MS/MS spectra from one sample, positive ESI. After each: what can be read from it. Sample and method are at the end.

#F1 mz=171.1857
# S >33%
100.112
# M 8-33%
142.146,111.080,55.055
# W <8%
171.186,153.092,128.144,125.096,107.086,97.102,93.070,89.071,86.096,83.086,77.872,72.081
The ion is C10H23N2+. It comes off at 286 s.
Assigned peaks: 55.055 = C4H7+ (loss of C6H16N2); 72.081 = C4H10N+ (loss of C6H13N); 83.086 = C6H11+ (loss of C4H12N2); 86.096 = C5H12N+ (loss of C5H11N); 93.070 = C7H9+ (loss of C3H14N2); 100.112 = C6H14N+ (loss of C4H9N); 171.186 = precursor

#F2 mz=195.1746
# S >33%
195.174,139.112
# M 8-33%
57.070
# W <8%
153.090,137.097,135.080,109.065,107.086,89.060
The ion is C13H23O+. It comes off at 310 s.
Assigned peaks: 57.070 = C4H9+ (loss of C9H14O); 107.086 = C8H11+ (loss of C5H12O); 109.065 = C7H9O+ (loss of C6H14); 137.097 = C9H13O+ (loss of C4H10); 139.112 = C9H15O+ (loss of C4H8); 195.174 = precursor

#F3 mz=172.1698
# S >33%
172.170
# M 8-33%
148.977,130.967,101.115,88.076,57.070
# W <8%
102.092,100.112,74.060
Ion C10H22NO+, likely [M+H]+ of C10H21NO; structure open. Likely class: Fatty Acyls. It comes off at 265 s.
Possible structures for C10H21NO [M+H]+ (probability): Decanamide, CCCCCCCCCC(N)=O 0.43; N-pentylpentanamide, CCCCCNC(=O)CCCC 0.03; something else 0.54
Assigned peaks: 57.070 = C4H9+ (loss of C6H13NO); 74.060 = C3H8NO+ (loss of C7H14); 88.076 = C4H10NO+ (loss of C6H12); 100.112 = C6H14N+ (loss of C4H8O); 102.092 = C5H12NO+ (loss of C5H10); 172.170 = precursor

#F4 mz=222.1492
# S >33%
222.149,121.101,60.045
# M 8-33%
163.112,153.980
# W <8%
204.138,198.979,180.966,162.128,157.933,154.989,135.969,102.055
The ion is C13H20NO2+. It comes off at 613 s.
Assigned peaks: 60.045 = C2H6NO+ (loss of C11H14O); 102.055 = C4H8NO2+ (loss of C9H12); 121.101 = C9H13+ (loss of C4H7NO2); 163.112 = C11H15O+ (loss of C2H5NO); 204.138 = C13H18NO+ (loss of H2O); 222.149 = precursor

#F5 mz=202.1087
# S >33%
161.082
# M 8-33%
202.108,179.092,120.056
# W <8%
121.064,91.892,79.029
The ion is C10H12N5+. It comes off at 501 s.
Assigned peaks: 79.029 = C4H3N2+ (loss of C6H9N3); 120.056 = C6H6N3+ (loss of C4H6N2); 161.082 = C8H9N4+ (loss of C2H3N); 202.108 = precursor

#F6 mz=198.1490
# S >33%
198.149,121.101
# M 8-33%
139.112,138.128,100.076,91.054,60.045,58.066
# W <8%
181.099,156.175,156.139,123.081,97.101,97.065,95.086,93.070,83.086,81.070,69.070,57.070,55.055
The ion is C11H20NO2+. It comes off at 613 s.
Possible structures for C11H19NO2 [M+H]+ (probability): 1-acetyl-2,2,6,6-tetramethylpiperidin-4-one, CC(=O)N1C(C)(C)CC(=O)CC1(C)C 0.16; N-[2-(4-oxocyclohexyl)propan-2-yl]acetamide, CC(=O)NC(C)(C)C1CCC(=O)CC1 0.04; something else 0.80
Assigned peaks: 58.066 = C3H8N+ (loss of C8H12O2); 60.045 = C2H6NO+ (loss of C9H14O); 69.070 = C5H9+ (loss of C6H11NO2); 83.086 = C6H11+ (loss of C5H9NO2); 91.054 = C7H7+ (loss of C4H13NO2); 95.086 = C7H11+ (loss of C4H9NO2); 97.065 = C6H9O+ (loss of C5H11NO); 97.101 = C7H13+ (loss of C4H7NO2); 100.076 = C5H10NO+ (loss of C6H10O); 121.101 = C9H13+ (loss of C2H7NO2); 138.128 = C9H16N+ (loss of C2H4O2); 139.112 = C9H15O+ (loss of C2H5NO); 156.139 = C9H18NO+ (loss of C2H2O); 198.149 = precursor

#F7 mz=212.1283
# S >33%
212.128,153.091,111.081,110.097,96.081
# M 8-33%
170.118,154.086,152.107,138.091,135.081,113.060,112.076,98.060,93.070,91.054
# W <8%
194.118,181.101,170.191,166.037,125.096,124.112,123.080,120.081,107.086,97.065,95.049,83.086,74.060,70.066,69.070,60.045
The ion is C11H18NO3+. It comes off at 612 s.
Assigned peaks: 60.045 = C2H6NO+ (loss of C9H12O2); 70.066 = C4H8N+ (loss of C7H10O3); 74.060 = C3H8NO+ (loss of C8H10O2); 83.086 = C6H11+ (loss of C5H7NO3); 91.054 = C7H7+ (loss of C4H11NO3); 93.070 = C7H9+ (loss of C4H9NO3); 95.049 = C6H7O+ (loss of C5H11NO2); 96.081 = C6H10N+ (loss of C5H8O3); 97.065 = C6H9O+ (loss of C5H9NO2); 98.060 = C5H8NO+ (loss of C6H10O2); 107.086 = C8H11+ (loss of C3H7NO3); 110.097 = C7H12N+ (loss of C4H6O3); 111.081 = C7H11O+ (loss of C4H7NO2); 112.076 = C6H10NO+ (loss of C5H8O2); 113.060 = C6H9O2+ (loss of C5H9NO); 120.081 = C8H10N+ (loss of C3H8O3); 123.080 = C8H11O+ (loss of C3H7NO2); 124.112 = C8H14N+ (loss of C3H4O3); 125.096 = C8H13O+ (loss of C3H5NO2); 135.081 = C9H11O+ (loss of C2H7NO2); 138.091 = C8H12NO+ (loss of C3H6O2); 152.107 = C9H14NO+ (loss of C2H4O2); 153.091 = C9H13O2+ (loss of C2H5NO); 154.086 = C8H12NO2+ (loss of C3H6O); 170.118 = C9H16NO2+ (loss of C2H2O); 194.118 = C11H16NO2+ (loss of H2O); 212.128 = precursor

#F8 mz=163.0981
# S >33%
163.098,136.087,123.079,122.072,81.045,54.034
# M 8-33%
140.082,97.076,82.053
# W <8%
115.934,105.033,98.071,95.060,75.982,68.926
The ion is C8H11N4+. It comes off at 526 s.
Assigned peaks: 54.034 = C3H4N+ (loss of C5H7N3); 81.045 = C4H5N2+ (loss of C4H6N2); 95.060 = C5H7N2+ (loss of C3H4N2); 97.076 = C5H9N2+ (loss of C3H2N2); 98.071 = C4H8N3+ (loss of C4H3N); 122.072 = C6H8N3+ (loss of C2H3N); 123.079 = C6H9N3+•; 136.087 = C7H10N3+ (loss of HCN); 163.098 = precursor

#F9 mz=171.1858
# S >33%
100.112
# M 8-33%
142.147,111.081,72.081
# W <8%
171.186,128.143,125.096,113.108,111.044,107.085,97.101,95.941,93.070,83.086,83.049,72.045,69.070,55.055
The ion is C10H23N2+. It comes off at 260 s.
Assigned peaks: 55.055 = C4H7+ (loss of C6H16N2); 72.081 = C4H10N+ (loss of C6H13N); 83.086 = C6H11+ (loss of C4H12N2); 97.101 = C7H13+ (loss of C3H10N2); 100.112 = C6H14N+ (loss of C4H9N); 113.108 = C6H13N2+ (loss of C4H10); 171.186 = precursor

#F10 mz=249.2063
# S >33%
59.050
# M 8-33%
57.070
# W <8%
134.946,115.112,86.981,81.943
Ion C13H29O4+, likely [M+H]+ of C13H28O4; structure open. It comes off at 240 s.
Possible structures for C13H28O4 [M+H]+ (probability): Tri(propylene glycol) butyl ether, CCCCOCC(C)OCC(C)OCC(C)O 0.11; 2-[2-(2-butoxypropoxy)propoxy]propan-1-ol, CCCCOC(C)COC(C)COC(C)CO 0.04; 3-[3-(3-butoxypropoxy)propoxy]propan-1-ol, CCCCOCCCOCCCOCCCO 0.03; something else 0.82
Assigned peaks: 57.070 = C4H9+ (loss of C9H20O4); 59.050 = C3H7O+ (loss of C10H22O3); 115.112 = C7H15O+ (loss of C6H14O3)

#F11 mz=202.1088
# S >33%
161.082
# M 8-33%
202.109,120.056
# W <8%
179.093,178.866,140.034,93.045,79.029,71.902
The ion is C10H12N5+. It comes off at 470 s.
Assigned peaks: 79.029 = C4H3N2+ (loss of C6H9N3); 93.045 = C5H5N2+ (loss of C5H7N3); 120.056 = C6H6N3+ (loss of C4H6N2); 161.082 = C8H9N4+ (loss of C2H3N); 202.109 = precursor

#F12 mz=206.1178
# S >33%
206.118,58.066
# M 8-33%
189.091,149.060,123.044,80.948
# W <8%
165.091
The ion is C12H16NO2+. It comes off at 613 s.
Assigned peaks: 58.066 = C3H8N+ (loss of C9H8O2); 123.044 = C7H7O2+ (loss of C5H9N); 149.060 = C9H9O2+ (loss of C3H7N); 165.091 = C10H13O2+ (loss of C2H3N); 189.091 = C12H13O2+ (loss of NH3); 206.118 = precursor

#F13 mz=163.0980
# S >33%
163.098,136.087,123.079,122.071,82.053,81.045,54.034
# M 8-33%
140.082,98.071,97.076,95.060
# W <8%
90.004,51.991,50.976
The ion is C8H11N4+. It comes off at 465 s.
Assigned peaks: 54.034 = C3H4N+ (loss of C5H7N3); 81.045 = C4H5N2+ (loss of C4H6N2); 95.060 = C5H7N2+ (loss of C3H4N2); 97.076 = C5H9N2+ (loss of C3H2N2); 98.071 = C4H8N3+ (loss of C4H3N); 122.071 = C6H8N3+ (loss of C2H3N); 123.079 = C6H9N3+•; 136.087 = C7H10N3+ (loss of HCN); 163.098 = precursor

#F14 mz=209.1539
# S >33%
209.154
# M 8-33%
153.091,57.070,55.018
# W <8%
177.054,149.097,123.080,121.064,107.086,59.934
The ion is C13H21O2+. It comes off at 256 s.
Possible structures for C13H20O2 [M+H]+ (probability): 2-butyl-3,5,5-trimethylcyclohex-2-ene-1,4-dione, CCCCC1=C(C)C(=O)C(C)(C)CC1=O 0.06; 3,5,5-trimethyl-2-(2-methylpropyl)cyclohex-2-ene-1,4-dione, CC1=C(CC(C)C)C(=O)CC(C)(C)C1=O 0.05; 5,5-dimethyl-2-(3-methylbutylidene)cyclohexane-1,3-dione, CC(C)CC=C1C(=O)CC(C)(C)CC1=O 0.04; something else 0.85
Assigned peaks: 55.018 = C3H3O+ (loss of C10H18O); 57.070 = C4H9+ (loss of C9H12O2); 107.086 = C8H11+ (loss of C5H10O2); 121.064 = C8H9O+ (loss of C5H12O); 123.080 = C8H11O+ (loss of C5H10O); 149.097 = C10H13O+ (loss of C3H8O); 153.091 = C9H13O2+ (loss of C4H8); 209.154 = precursor

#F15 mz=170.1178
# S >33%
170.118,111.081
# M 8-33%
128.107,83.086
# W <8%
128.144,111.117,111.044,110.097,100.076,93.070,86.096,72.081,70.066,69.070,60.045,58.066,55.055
The ion is C9H16NO2+. It comes off at 612 s.
Assigned peaks: 60.045 = C2H6NO+ (loss of C7H10O); 69.070 = C5H9+ (loss of C4H7NO2); 83.086 = C6H11+ (loss of C3H5NO2); 111.081 = C7H11O+ (loss of C2H5NO); 128.107 = C7H14NO+ (loss of C2H2O); 170.118 = precursor

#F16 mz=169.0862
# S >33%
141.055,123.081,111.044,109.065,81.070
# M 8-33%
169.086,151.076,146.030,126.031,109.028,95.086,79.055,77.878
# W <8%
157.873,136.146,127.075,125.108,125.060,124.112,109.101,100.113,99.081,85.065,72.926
Ion C9H13O3+, likely [M+H]+ of C9H12O3; structure open. It comes off at 139 s.
Possible structures for C9H12O3 [M+H]+ (probability): 3-methyl-2-(3-oxobutyl)-2H-furan-5-one, CC(=O)CCC1OC(=O)C=C1C 0.24; CC(=O)CCC1=C(C)COC1=O (in silico) 0.08; 3,5-dimethyl-5-(2-oxopropyl)furan-2-one, CC(=O)CC1(C)C=C(C)C(=O)O1 0.05; 2-(3-oxobutyl)cyclopentane-1,3-dione, CC(=O)CCC1C(=O)CCC1=O 0.03; something else 0.60
Assigned peaks: 79.055 = C6H7+ (loss of C3H6O3); 81.070 = C6H9+ (loss of C3H4O3); 85.065 = C5H9O+ (loss of C4H4O2); 95.086 = C7H11+ (loss of C2H2O3); 99.081 = C6H11O+ (loss of C3H2O2); 109.028 = C6H5O2+ (loss of C3H8O); 109.065 = C7H9O+ (loss of C2H4O2); 111.044 = C6H7O2+ (loss of C3H6O); 123.081 = C8H11O+ (loss of CH2O2); 125.060 = C7H9O2+ (loss of C2H4O); 127.075 = C7H11O2+ (loss of C2H2O); 141.055 = C7H9O3+ (loss of C2H4); 151.076 = C9H11O2+ (loss of H2O); 169.086 = precursor

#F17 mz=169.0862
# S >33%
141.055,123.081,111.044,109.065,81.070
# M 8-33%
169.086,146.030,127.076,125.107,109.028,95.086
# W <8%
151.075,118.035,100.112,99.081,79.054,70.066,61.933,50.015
Ion C9H13O3+, likely [M+H]+ of C9H12O3; structure open. It comes off at 170 s.
Possible structures for C9H12O3 [M+H]+ (probability): 3-methyl-2-(3-oxobutyl)-2H-furan-5-one, CC(=O)CCC1OC(=O)C=C1C 0.24; CC(=O)CCC1=C(C)COC1=O (in silico) 0.08; 3,5-dimethyl-5-(2-oxopropyl)furan-2-one, CC(=O)CC1(C)C=C(C)C(=O)O1 0.05; 2-(3-oxobutyl)cyclopentane-1,3-dione, CC(=O)CCC1C(=O)CCC1=O 0.03; something else 0.60
Assigned peaks: 79.054 = C6H7+ (loss of C3H6O3); 81.070 = C6H9+ (loss of C3H4O3); 95.086 = C7H11+ (loss of C2H2O3); 99.081 = C6H11O+ (loss of C3H2O2); 109.028 = C6H5O2+ (loss of C3H8O); 109.065 = C7H9O+ (loss of C2H4O2); 111.044 = C6H7O2+ (loss of C3H6O); 123.081 = C8H11O+ (loss of CH2O2); 127.076 = C7H11O2+ (loss of C2H2O); 141.055 = C7H9O3+ (loss of C2H4); 151.075 = C9H11O2+ (loss of H2O); 169.086 = precursor

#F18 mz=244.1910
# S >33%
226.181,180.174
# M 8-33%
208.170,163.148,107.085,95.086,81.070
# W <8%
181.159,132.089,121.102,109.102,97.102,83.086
Ion C13H26NO3+, likely [M+H]+ of C13H25NO3; structure open. Likely class: Fatty Acyls. It comes off at 227 s.
Possible structures for C13H25NO3 [M+H]+ (probability): 13-amino-13-oxotridecanoic acid, NC(=O)CCCCCCCCCCCC(=O)O (in silico) 0.21; something else 0.79
Assigned peaks: 81.070 = C6H9+ (loss of C7H17NO3); 83.086 = C6H11+ (loss of C7H15NO3); 95.086 = C7H11+ (loss of C6H15NO3); 97.102 = C7H13+ (loss of C6H13NO3); 107.085 = C8H11+ (loss of C5H15NO3); 109.102 = C8H13+ (loss of C5H13NO3); 121.102 = C9H13+ (loss of C4H13NO3); 163.148 = C12H19+ (loss of CH7NO3); 180.174 = C12H22N+ (loss of CH2O2 + H2O); 181.159 = C12H21O+ (loss of CH5NO2); 208.170 = C13H22NO+ (loss of 2 H2O); 226.181 = C13H24NO2+ (loss of H2O)

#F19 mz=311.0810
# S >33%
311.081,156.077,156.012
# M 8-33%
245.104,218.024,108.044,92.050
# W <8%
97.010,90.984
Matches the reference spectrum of Sulfadimethoxine. Formula C12H14N4O4S, ion [M+H]+, structure c1(NS(=O)(=O)c2ccc(N)cc2)cc(OC)nc(OC)n1. Stereochemistry is not determined. It comes off at 199 s.
Assigned peaks: 108.044 = C6H6NO+; 156.012 = C6H6NO2S+ (loss of C6H9N3O2); 156.077 = C6H10N3O2+ (loss of C6H5NO2S); 218.024 = C6H8N3O4S+ (loss of C6H7N); 245.104 = C12H13N4O2+ (loss of H2O2S); 311.081 = precursor

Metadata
MS platform: Q Exactive
Study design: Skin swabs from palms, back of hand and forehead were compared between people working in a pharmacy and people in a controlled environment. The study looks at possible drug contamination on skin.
Run type: blank
Data set: Pharm vs Control Skin study
